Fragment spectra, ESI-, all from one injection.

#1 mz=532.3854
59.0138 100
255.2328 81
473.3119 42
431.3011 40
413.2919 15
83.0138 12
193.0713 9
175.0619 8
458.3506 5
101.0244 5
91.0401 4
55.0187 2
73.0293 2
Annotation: Best formula C26H51NO6 as [M+CH3COO]-; not identified further. CE 27.5.
Annotated peaks: 59.0138 C2H3O2-; 83.0138 C4H3O2-; 91.0401 C3H7O3-; 101.0244 C4H5O3-; 175.0619 C7H11O5-; 193.0713 C7H13O6-; 255.2328 C16H31O2-; 413.2919 C23H41O6-; 431.3011 C23H43O7-; 458.3506 C25H48NO6- loss of C3H6O2; 473.3119 C25H45O8- loss of C3H9N

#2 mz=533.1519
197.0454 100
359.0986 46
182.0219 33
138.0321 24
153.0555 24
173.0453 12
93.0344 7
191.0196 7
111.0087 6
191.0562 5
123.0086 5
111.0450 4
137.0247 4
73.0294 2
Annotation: Composition C22H29O15-; not identified further. Class: Tannins. Confidence 0.99. CE 27.5.
Annotated peaks: 93.0344 C6H5O-; 111.0087 C5H3O3-; 138.0321 C7H6O3-•; 153.0555 C8H9O3-; 173.0453 C7H9O5-; 182.0219 C8H6O5-•; 191.0196 C6H7O7-; 191.0562 C7H11O6-; 197.0454 C9H9O5-; 359.0986 C15H19O10-

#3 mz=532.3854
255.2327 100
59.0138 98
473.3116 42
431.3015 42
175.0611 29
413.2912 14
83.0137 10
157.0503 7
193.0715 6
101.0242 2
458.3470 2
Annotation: Level 4: C26H51NO6 | [M+CH3COO]-. CE 27.5.
Annotated peaks: 59.0138 C2H3O2-; 83.0137 C4H3O2-; 157.0503 C7H9O4-; 175.0611 C7H11O5-; 193.0715 C7H13O6-; 255.2327 C16H31O2-; 413.2912 C23H41O6-; 431.3015 C23H43O7-; 473.3116 C25H45O8- loss of C3H9N

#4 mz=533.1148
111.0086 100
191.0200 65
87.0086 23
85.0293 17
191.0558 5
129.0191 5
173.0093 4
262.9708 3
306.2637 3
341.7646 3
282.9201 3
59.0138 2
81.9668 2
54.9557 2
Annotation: Ion C21H25O16-; neutral C21H26O16, RDBE 9; structure open. CE 27.5.
Annotated peaks: 85.0293 C4H5O2-; 87.0086 C3H3O3-; 111.0086 C5H3O3-; 129.0191 C5H5O4-; 191.0200 C6H7O7-; 191.0558 C7H11O6-

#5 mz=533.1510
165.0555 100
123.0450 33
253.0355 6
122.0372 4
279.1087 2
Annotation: Best ion formula, uncertain: C22H29O15-. Confidence 0.85. CE 27.5.
Annotated peaks: 123.0450 C7H7O2-; 165.0555 C9H9O3-; 253.0355 C11H9O7-

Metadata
Organism listed for the study: Selaginella moellendorffii
MS platform: Q Exactive
Title: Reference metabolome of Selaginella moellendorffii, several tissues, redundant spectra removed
